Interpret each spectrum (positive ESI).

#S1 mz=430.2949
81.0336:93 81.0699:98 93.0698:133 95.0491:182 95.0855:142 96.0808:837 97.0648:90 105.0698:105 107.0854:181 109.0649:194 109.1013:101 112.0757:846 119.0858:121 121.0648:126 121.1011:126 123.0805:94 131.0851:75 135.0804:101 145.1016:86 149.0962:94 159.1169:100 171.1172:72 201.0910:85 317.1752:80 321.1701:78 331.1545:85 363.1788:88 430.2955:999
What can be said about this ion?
The ion is C26H40NO4+. Eluted at 501 s.
Annotated peaks: 81.0336 C5H5O+; 81.0699 C6H9+; 93.0698 C7H9+; 95.0491 C6H7O+; 95.0855 C7H11+; 96.0808 C6H10N+; 97.0648 C6H9O+; 105.0698 C8H9+; 107.0854 C8H11+; 109.0649 C7H9O+; 109.1013 C8H13+; 112.0757 C6H10NO+; 119.0858 C9H11+; 121.0648 C8H9O+; 121.1011 C9H13+; 123.0805 C8H11O+; 131.0851 C10H11+; 135.0804 C9H11O+; 145.1016 C11H13+; 149.0962 C10H13O+; 159.1169 C12H15+; 171.1172 C13H15+; 201.0910 C13H13O2+; 317.1752 C19H25O4+; 430.2955 C26H40NO4+ precursor

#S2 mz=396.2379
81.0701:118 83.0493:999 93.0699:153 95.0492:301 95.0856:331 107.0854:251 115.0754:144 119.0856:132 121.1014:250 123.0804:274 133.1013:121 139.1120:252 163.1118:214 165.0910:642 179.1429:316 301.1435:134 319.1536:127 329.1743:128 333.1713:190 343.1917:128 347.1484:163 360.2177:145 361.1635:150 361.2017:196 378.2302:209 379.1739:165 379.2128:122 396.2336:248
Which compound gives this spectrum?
The ion is C21H34NO6+. Eluted at 495 s.
Annotated peaks: 81.0701 C6H9+; 83.0493 C5H7O+; 93.0699 C7H9+; 95.0492 C6H7O+; 95.0856 C7H11+; 107.0854 C8H11+; 115.0754 C6H11O2+; 119.0856 C9H11+; 121.1014 C9H13+; 123.0804 C8H11O+; 133.1013 C10H13+; 139.1120 C9H15O+; 163.1118 C11H15O+; 165.0910 C10H13O2+; 179.1429 C12H19O+; 301.1435 C18H21O4+ loss of C3H13NO2; 319.1536 C18H23O5+ loss of C3H11NO; 329.1743 C20H25O4+ loss of CH9NO2; 360.2177 C21H30NO4+ loss of 2 H2O; 361.2017 C21H29O5+ loss of H2O + NH3; 379.2128 C21H31O6+ loss of NH3

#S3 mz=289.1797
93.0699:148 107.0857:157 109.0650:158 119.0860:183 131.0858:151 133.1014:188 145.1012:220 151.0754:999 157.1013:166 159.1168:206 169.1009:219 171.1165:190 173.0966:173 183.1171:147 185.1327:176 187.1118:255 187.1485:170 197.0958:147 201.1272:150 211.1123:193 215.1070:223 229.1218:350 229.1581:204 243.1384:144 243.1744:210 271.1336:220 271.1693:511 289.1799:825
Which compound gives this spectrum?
The ion is C18H25O3+. Eluted at 520 s.
Annotated peaks: 93.0699 C7H9+; 107.0857 C8H11+; 109.0650 C7H9O+; 119.0860 C9H11+; 131.0858 C10H11+; 133.1014 C10H13+; 145.1012 C11H13+; 151.0754 C9H11O2+; 157.1013 C12H13+; 159.1168 C12H15+; 169.1009 C13H13+; 171.1165 C13H15+; 173.0966 C12H13O+; 183.1171 C14H15+; 185.1327 C14H17+; 187.1118 C13H15O+; 187.1485 C14H19+; 201.1272 C14H17O+ loss of C4H8O2; 211.1123 C15H15O+ loss of C3H10O2; 215.1070 C14H15O2+ loss of C4H10O; 229.1218 C15H17O2+ loss of C3H8O; 229.1581 C16H21O+ loss of C2H4O2; 243.1384 C16H19O2+ loss of C2H6O; 243.1744 C17H23O+ loss of CH2O2; 271.1693 C18H23O2+ loss of H2O; 289.1799 C18H25O3+ precursor

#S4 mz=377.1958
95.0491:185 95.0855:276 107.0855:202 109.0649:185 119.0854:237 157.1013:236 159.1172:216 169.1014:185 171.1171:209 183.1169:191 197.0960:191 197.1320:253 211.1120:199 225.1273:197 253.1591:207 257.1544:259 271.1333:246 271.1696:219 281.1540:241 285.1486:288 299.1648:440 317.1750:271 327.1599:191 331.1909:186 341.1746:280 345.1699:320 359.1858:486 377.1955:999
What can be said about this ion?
C21H29O6+; most likely C21H28O6 as [M+H]+. No structure assigned. Eluted at 509 s.
Annotated peaks: 95.0491 C6H7O+; 95.0855 C7H11+; 107.0855 C8H11+; 109.0649 C7H9O+; 119.0854 C9H11+; 157.1013 C12H13+; 159.1172 C12H15+; 169.1014 C13H13+; 171.1171 C13H15+; 183.1169 C14H15+; 197.0960 C14H13O+; 197.1320 C15H17+; 211.1120 C15H15O+; 225.1273 C16H17O+; 253.1591 C18H21O+; 257.1544 C17H21O2+; 271.1333 C17H19O3+; 271.1696 C18H23O2+; 281.1540 C19H21O2+ loss of C2H8O4; 285.1486 C18H21O3+ loss of C3H8O3; 299.1648 C19H23O3+ loss of C2H6O3; 317.1750 C19H25O4+ loss of C2H4O2; 327.1599 C20H23O4+ loss of CH6O2; 331.1909 C20H27O4+ loss of CH2O2; 341.1746 C21H25O4+ loss of 2 H2O; 345.1699 C20H25O5+ loss of CH4O; 359.1858 C21H27O5+ loss of H2O; 377.1955 C21H29O6+ precursor

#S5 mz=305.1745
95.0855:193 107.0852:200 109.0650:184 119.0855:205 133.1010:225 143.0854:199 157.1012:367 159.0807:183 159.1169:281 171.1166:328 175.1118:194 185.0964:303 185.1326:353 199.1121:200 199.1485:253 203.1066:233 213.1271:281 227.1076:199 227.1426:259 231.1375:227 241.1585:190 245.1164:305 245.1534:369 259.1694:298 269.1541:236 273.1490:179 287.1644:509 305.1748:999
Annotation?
The ion is C18H25O4+. Eluted at 498 s.
Annotated peaks: 95.0855 C7H11+; 107.0852 C8H11+; 109.0650 C7H9O+; 119.0855 C9H11+; 133.1010 C10H13+; 143.0854 C11H11+; 157.1012 C12H13+; 159.0807 C11H11O+; 159.1169 C12H15+; 171.1166 C13H15+; 175.1118 C12H15O+; 185.0964 C13H13O+; 185.1326 C14H17+; 199.1121 C14H15O+; 199.1485 C15H19+; 203.1066 C13H15O2+; 213.1271 C15H17O+ loss of C3H8O3; 227.1076 C15H15O2+ loss of C3H10O2; 227.1426 C16H19O+ loss of C2H6O3; 231.1375 C15H19O2+ loss of C3H6O2; 241.1585 C17H21O+ loss of CH2O2 + H2O; 245.1164 C15H17O3+ loss of C3H8O; 245.1534 C16H21O2+ loss of C2H4O2; 259.1694 C17H23O2+ loss of CH2O2; 269.1541 C18H21O2+ loss of 2 H2O; 273.1490 C17H21O3+ loss of CH4O; 287.1644 C18H23O3+ loss of H2O; 305.1748 C18H25O4+ precursor

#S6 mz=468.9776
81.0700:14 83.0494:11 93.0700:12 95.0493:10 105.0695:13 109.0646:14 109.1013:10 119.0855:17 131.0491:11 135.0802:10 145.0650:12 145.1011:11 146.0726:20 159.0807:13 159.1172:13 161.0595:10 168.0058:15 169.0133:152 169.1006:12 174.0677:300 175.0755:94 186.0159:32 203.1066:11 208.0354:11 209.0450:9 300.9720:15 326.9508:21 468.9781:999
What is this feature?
Unknown. Eluted at 504 s.

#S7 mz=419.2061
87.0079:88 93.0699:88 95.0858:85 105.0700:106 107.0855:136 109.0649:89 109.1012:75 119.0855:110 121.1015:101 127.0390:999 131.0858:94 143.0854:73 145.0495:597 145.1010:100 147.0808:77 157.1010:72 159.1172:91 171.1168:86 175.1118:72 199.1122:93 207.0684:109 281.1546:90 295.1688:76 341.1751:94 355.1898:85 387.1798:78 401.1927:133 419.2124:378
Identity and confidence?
The ion is C23H31O7+. Eluted at 502 s.
Annotated peaks: 87.0079 C3H3O3+; 93.0699 C7H9+; 95.0858 C7H11+; 105.0700 C8H9+; 107.0855 C8H11+; 109.0649 C7H9O+; 109.1012 C8H13+; 119.0855 C9H11+; 121.1015 C9H13+; 127.0390 C6H7O3+; 131.0858 C10H11+; 143.0854 C11H11+; 145.0495 C6H9O4+; 145.1010 C11H13+; 147.0808 C10H11O+; 157.1010 C12H13+; 159.1172 C12H15+; 171.1168 C13H15+; 175.1118 C12H15O+; 199.1122 C14H15O+; 281.1546 C19H21O2+; 295.1688 C20H23O2+; 341.1751 C21H25O4+ loss of C2H6O3; 355.1898 C22H27O4+ loss of CH2O2 + H2O; 387.1798 C22H27O6+ loss of CH4O

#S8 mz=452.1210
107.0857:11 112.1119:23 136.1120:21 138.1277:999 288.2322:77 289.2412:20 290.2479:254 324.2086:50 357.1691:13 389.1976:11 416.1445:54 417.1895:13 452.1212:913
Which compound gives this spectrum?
Not annotated. Eluted at 517 s.

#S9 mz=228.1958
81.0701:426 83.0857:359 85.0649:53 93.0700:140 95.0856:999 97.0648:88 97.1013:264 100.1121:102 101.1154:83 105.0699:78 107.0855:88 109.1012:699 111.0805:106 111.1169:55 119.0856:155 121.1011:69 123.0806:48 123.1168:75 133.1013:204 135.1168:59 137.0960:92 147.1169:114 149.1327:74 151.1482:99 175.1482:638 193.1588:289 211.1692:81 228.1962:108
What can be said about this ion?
The ion is C13H26NO2+. Eluted at 498 s.
Annotated peaks: 81.0701 C6H9+; 83.0857 C6H11+; 85.0649 C5H9O+; 93.0700 C7H9+; 95.0856 C7H11+; 97.0648 C6H9O+; 97.1013 C7H13+; 100.1121 C6H14N+; 105.0699 C8H9+; 107.0855 C8H11+; 109.1012 C8H13+; 111.0805 C7H11O+; 111.1169 C8H15+; 119.0856 C9H11+; 121.1011 C9H13+; 123.0806 C8H11O+; 123.1168 C9H15+; 133.1013 C10H13+ loss of C3H13NO2; 135.1168 C10H15+ loss of C3H11NO2; 147.1169 C11H15+ loss of C2H11NO2; 149.1327 C11H17+ loss of C2H9NO2; 151.1482 C11H19+ loss of C2H7NO2; 175.1482 C13H19+ loss of 2 H2O + NH3; 193.1588 C13H21O+ loss of H2O + NH3; 211.1692 C13H23O2+ loss of NH3; 228.1962 C13H26NO2+ precursor

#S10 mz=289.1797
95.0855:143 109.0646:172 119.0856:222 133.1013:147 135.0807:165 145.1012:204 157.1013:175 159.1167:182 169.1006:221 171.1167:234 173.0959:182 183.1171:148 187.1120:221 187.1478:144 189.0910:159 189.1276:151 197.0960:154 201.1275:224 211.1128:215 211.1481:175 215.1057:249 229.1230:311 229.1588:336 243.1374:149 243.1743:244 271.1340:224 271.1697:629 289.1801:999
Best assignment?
The ion is C18H25O3+. Eluted at 497 s.
Annotated peaks: 95.0855 C7H11+; 109.0646 C7H9O+; 119.0856 C9H11+; 133.1013 C10H13+; 135.0807 C9H11O+; 145.1012 C11H13+; 157.1013 C12H13+; 159.1167 C12H15+; 169.1006 C13H13+; 171.1167 C13H15+; 173.0959 C12H13O+; 183.1171 C14H15+; 187.1120 C13H15O+; 187.1478 C14H19+; 189.0910 C12H13O2+; 189.1276 C13H17O+; 201.1275 C14H17O+ loss of C4H8O2; 211.1128 C15H15O+ loss of C3H10O2; 211.1481 C16H19+ loss of C2H6O3; 229.1230 C15H17O2+ loss of C3H8O; 229.1588 C16H21O+ loss of C2H4O2; 243.1374 C16H19O2+ loss of C2H6O; 243.1743 C17H23O+ loss of CH2O2; 271.1697 C18H23O2+ loss of H2O; 289.1801 C18H25O3+ precursor

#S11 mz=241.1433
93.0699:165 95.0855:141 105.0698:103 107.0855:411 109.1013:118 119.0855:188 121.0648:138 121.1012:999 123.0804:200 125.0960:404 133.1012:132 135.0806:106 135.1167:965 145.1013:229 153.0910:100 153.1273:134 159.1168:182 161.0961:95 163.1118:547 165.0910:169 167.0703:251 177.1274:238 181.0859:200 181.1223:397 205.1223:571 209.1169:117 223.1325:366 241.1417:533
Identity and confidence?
No confident match or formula. Eluted at 502 s.

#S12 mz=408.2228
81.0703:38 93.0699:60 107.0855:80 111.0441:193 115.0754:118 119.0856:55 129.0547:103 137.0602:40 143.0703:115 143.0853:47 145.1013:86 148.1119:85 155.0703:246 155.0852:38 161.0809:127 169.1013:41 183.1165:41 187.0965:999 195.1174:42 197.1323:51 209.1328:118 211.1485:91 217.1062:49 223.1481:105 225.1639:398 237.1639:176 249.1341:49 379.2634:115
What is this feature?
C18H34NO9+; most likely C18H30O9 as [M+NH4]+. No structure assigned. Eluted at 511 s.
Annotated peaks: 93.0699 C7H9+; 107.0855 C8H11+; 111.0441 C6H7O2+; 115.0754 C6H11O2+; 119.0856 C9H11+; 129.0547 C6H9O3+; 143.0703 C7H11O3+; 143.0853 C11H11+; 145.1013 C11H13+; 155.0703 C8H11O3+; 161.0809 C7H13O4+; 169.1013 C13H13+; 183.1165 C14H15+; 187.0965 C9H15O4+; 195.1174 C15H15+; 197.1323 C15H17+; 209.1328 C16H17+; 211.1485 C16H19+; 223.1481 C17H19+; 225.1639 C17H21+; 249.1341 C11H21O6+

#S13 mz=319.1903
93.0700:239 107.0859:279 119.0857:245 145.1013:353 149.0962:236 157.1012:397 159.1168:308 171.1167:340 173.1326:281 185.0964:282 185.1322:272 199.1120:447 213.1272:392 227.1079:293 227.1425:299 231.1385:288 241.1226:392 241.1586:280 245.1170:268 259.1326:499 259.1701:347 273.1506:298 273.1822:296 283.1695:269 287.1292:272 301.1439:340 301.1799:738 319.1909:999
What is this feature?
The ion is C19H27O4+. Eluted at 497 s.
Annotated peaks: 93.0700 C7H9+; 107.0859 C8H11+; 119.0857 C9H11+; 145.1013 C11H13+; 149.0962 C10H13O+; 157.1012 C12H13+; 159.1168 C12H15+; 171.1167 C13H15+; 173.1326 C13H17+; 185.0964 C13H13O+; 185.1322 C14H17+; 199.1120 C14H15O+; 213.1272 C15H17O+; 227.1425 C16H19O+ loss of C3H8O3; 231.1385 C15H19O2+ loss of C4H8O2; 241.1226 C16H17O2+ loss of C3H10O2; 241.1586 C17H21O+ loss of C2H6O3; 245.1170 C15H17O3+ loss of C4H10O; 259.1326 C16H19O3+ loss of C3H8O; 259.1701 C17H23O2+ loss of C2H4O2; 283.1695 C19H23O2+ loss of 2 H2O; 301.1799 C19H25O3+ loss of H2O; 319.1909 C19H27O4+ precursor

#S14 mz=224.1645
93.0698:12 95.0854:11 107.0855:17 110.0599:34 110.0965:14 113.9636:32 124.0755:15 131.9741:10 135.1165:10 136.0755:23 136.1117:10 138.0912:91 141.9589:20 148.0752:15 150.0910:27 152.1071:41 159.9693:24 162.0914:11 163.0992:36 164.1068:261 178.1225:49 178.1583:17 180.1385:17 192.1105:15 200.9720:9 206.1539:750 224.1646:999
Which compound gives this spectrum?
C13H22NO2+; most likely C13H21NO2 as [M+H]+. No structure assigned. Eluted at 494 s.
Annotated peaks: 110.0599 C6H8NO+; 138.0912 C8H12NO+ loss of C5H10O; 152.1071 C9H14NO+ loss of C4H8O; 164.1068 C10H14NO+ loss of C3H8O; 178.1225 C11H16NO+ loss of C2H6O; 206.1539 C13H20NO+ loss of H2O; 224.1646 C13H22NO2+ precursor

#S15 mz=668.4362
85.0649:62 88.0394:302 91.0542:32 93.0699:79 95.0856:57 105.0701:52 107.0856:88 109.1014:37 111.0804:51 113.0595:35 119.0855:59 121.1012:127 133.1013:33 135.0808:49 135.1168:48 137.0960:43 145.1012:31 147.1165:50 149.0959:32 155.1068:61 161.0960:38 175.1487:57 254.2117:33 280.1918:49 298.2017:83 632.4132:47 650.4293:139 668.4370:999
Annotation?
The ion is C36H62NO10+. Eluted at 503 s.
Annotated peaks: 85.0649 C5H9O+; 88.0394 C3H6NO2+; 91.0542 C7H7+; 93.0699 C7H9+; 95.0856 C7H11+; 105.0701 C8H9+; 107.0856 C8H11+; 109.1014 C8H13+; 111.0804 C7H11O+; 113.0595 C6H9O2+; 119.0855 C9H11+; 121.1012 C9H13+; 133.1013 C10H13+; 135.0808 C9H11O+; 135.1168 C10H15+; 137.0960 C9H13O+; 145.1012 C11H13+; 147.1165 C11H15+; 149.0959 C10H13O+; 155.1068 C9H15O2+; 161.0960 C11H13O+; 175.1487 C13H19+; 254.2117 C15H28NO2+; 280.1918 C16H26NO3+; 298.2017 C16H28NO4+; 668.4370 C36H62NO10+ precursor

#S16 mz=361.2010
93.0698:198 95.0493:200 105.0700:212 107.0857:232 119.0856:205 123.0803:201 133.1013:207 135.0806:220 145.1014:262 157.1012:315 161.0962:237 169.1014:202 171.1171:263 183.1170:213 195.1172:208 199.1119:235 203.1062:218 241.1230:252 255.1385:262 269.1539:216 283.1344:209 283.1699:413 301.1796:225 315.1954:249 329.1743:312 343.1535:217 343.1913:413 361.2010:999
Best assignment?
The ion is C21H29O5+. Eluted at 518 s.
Annotated peaks: 93.0698 C7H9+; 95.0493 C6H7O+; 105.0700 C8H9+; 107.0857 C8H11+; 119.0856 C9H11+; 123.0803 C8H11O+; 133.1013 C10H13+; 135.0806 C9H11O+; 145.1014 C11H13+; 157.1012 C12H13+; 161.0962 C11H13O+; 169.1014 C13H13+; 171.1171 C13H15+; 183.1170 C14H15+; 195.1172 C15H15+; 199.1119 C14H15O+; 203.1062 C13H15O2+; 241.1230 C16H17O2+; 255.1385 C17H19O2+; 269.1539 C18H21O2+ loss of C3H8O3; 283.1699 C19H23O2+ loss of C2H6O3; 301.1796 C19H25O3+ loss of C2H4O2; 315.1954 C20H27O3+ loss of CH2O2; 329.1743 C20H25O4+ loss of CH4O; 343.1913 C21H27O4+ loss of H2O; 361.2010 C21H29O5+ precursor

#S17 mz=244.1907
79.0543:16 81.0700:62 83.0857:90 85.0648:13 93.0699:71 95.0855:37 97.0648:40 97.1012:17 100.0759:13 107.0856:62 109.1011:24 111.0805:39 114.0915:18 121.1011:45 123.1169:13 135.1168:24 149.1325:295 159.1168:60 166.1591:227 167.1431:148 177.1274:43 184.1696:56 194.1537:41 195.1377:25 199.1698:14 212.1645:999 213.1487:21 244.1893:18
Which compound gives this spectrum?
C13H26NO3+; most likely C13H25NO3 as [M+H]+. No structure assigned. Eluted at 499 s.
Annotated peaks: 81.0700 C6H9+; 83.0857 C6H11+; 93.0699 C7H9+; 107.0856 C8H11+; 121.1011 C9H13+; 149.1325 C11H17+ loss of C2H9NO3; 159.1168 C12H15+ loss of CH11NO3; 166.1591 C11H20N+ loss of C2H6O3; 167.1431 C11H19O+ loss of C2H7NO2; 177.1274 C12H17O+ loss of CH9NO2; 184.1696 C11H22NO+ loss of C2H4O2; 194.1537 C12H20NO+ loss of CH6O2; 212.1645 C12H22NO2+ loss of CH4O; 244.1893 C13H26NO3+ precursor

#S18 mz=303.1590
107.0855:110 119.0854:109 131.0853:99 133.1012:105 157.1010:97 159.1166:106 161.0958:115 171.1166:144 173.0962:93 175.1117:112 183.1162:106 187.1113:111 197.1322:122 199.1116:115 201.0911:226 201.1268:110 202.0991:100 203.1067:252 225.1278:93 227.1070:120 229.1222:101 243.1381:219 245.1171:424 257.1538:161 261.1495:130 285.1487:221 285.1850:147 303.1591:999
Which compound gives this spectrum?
The ion is C18H23O4+. Eluted at 526 s.
Annotated peaks: 107.0855 C8H11+; 119.0854 C9H11+; 131.0853 C10H11+; 133.1012 C10H13+; 157.1010 C12H13+; 159.1166 C12H15+; 161.0958 C11H13O+; 171.1166 C13H15+; 173.0962 C12H13O+; 175.1117 C12H15O+; 183.1162 C14H15+; 187.1113 C13H15O+; 197.1322 C15H17+; 199.1116 C14H15O+; 201.0911 C13H13O2+; 201.1268 C14H17O+; 202.0991 C13H14O2+•; 203.1067 C13H15O2+; 225.1278 C16H17O+ loss of C2H6O3; 227.1070 C15H15O2+ loss of C3H8O2; 229.1222 C15H17O2+ loss of C3H6O2; 243.1381 C16H19O2+ loss of C2H4O2; 245.1171 C15H17O3+ loss of C3H6O; 257.1538 C17H21O2+ loss of CH2O2; 261.1495 C16H21O3+ loss of C2H2O; 285.1487 C18H21O3+ loss of H2O; 303.1591 C18H23O4+ precursor

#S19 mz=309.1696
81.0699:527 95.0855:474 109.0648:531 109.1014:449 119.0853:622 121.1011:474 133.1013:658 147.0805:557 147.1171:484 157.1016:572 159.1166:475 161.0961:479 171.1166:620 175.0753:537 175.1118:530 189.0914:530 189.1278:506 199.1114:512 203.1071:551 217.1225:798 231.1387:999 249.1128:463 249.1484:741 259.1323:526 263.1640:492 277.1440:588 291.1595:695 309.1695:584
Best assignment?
The ion is C17H25O5+. Eluted at 518 s.
Annotated peaks: 81.0699 C6H9+; 95.0855 C7H11+; 109.0648 C7H9O+; 109.1014 C8H13+; 119.0853 C9H11+; 121.1011 C9H13+; 133.1013 C10H13+; 147.0805 C10H11O+; 147.1171 C11H15+; 157.1016 C12H13+; 159.1166 C12H15+; 161.0961 C11H13O+; 171.1166 C13H15+; 175.0753 C11H11O2+; 175.1118 C12H15O+; 189.0914 C12H13O2+; 189.1278 C13H17O+; 199.1114 C14H15O+; 203.1071 C13H15O2+; 217.1225 C14H17O2+ loss of C3H8O3; 231.1387 C15H19O2+ loss of C2H6O3; 249.1128 C14H17O4+ loss of C3H8O; 249.1484 C15H21O3+ loss of C2H4O2; 259.1323 C16H19O3+ loss of CH6O2; 263.1640 C16H23O3+ loss of CH2O2; 277.1440 C16H21O4+ loss of CH4O; 291.1595 C17H23O4+ loss of H2O; 309.1695 C17H25O5+ precursor

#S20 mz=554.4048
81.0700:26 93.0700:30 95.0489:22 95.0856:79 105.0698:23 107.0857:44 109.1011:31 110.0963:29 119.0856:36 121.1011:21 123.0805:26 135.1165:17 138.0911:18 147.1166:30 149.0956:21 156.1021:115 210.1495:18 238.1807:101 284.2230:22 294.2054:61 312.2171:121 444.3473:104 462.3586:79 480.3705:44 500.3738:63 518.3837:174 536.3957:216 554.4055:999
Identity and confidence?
C31H56NO7+; most likely C31H55NO7 as [M+H]+. No structure assigned. Eluted at 510 s.
Annotated peaks: 81.0700 C6H9+; 93.0700 C7H9+; 95.0489 C6H7O+; 95.0856 C7H11+; 105.0698 C8H9+; 107.0857 C8H11+; 109.1011 C8H13+; 110.0963 C7H12N+; 119.0856 C9H11+; 121.1011 C9H13+; 123.0805 C8H11O+; 135.1165 C10H15+; 138.0911 C8H12NO+; 147.1166 C11H15+; 149.0956 C10H13O+; 156.1021 C8H14NO2+; 210.1495 C12H20NO2+; 238.1807 C14H24NO2+; 284.2230 C16H30NO3+; 312.2171 C17H30NO4+; 444.3473 C28H46NO3+; 462.3586 C28H48NO4+ loss of C3H8O3; 500.3738 C31H50NO4+ loss of 3 H2O; 518.3837 C31H52NO5+ loss of 2 H2O; 536.3957 C31H54NO6+ loss of H2O; 554.4055 C31H56NO7+ precursor

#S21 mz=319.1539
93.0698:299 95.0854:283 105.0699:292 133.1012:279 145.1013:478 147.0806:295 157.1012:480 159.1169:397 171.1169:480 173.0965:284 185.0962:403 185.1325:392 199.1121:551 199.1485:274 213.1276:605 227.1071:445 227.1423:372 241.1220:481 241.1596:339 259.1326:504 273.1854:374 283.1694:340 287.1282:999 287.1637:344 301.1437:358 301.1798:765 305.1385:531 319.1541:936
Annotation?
The ion is C18H23O5+. Eluted at 500 s.
Annotated peaks: 93.0698 C7H9+; 95.0854 C7H11+; 105.0699 C8H9+; 133.1012 C10H13+; 145.1013 C11H13+; 147.0806 C10H11O+; 157.1012 C12H13+; 159.1169 C12H15+; 171.1169 C13H15+; 173.0965 C12H13O+; 185.0962 C13H13O+; 185.1325 C14H17+; 199.1121 C14H15O+; 199.1485 C15H19+; 213.1276 C15H17O+; 227.1071 C15H15O2+ loss of C3H8O3; 227.1423 C16H19O+ loss of C2H4O4; 241.1220 C16H17O2+ loss of C2H6O3; 241.1596 C17H21O+ loss of CH2O4; 259.1326 C16H19O3+ loss of C2H4O2; 287.1282 C17H19O4+ loss of CH4O; 301.1437 C18H21O4+ loss of H2O; 305.1385 C17H21O5+ loss of CH2; 319.1541 C18H23O5+ precursor

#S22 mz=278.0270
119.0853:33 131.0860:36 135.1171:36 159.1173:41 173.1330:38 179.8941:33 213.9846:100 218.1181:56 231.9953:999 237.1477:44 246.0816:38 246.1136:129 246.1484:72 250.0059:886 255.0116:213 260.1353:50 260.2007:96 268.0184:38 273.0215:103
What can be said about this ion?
Unknown. Eluted at 506 s.

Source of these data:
Source given for the study: environmental samples
MS platform: Q Exactive
Study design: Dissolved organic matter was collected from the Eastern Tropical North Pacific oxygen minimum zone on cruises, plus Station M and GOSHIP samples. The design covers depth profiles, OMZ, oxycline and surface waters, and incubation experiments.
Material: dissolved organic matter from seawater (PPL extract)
Extract: solid phase extraction (PPL), methanol
Method: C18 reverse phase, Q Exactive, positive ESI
Study: Lab ETNP 2017 and 2018
Tags: DOM, marine metabolomes
MassIVE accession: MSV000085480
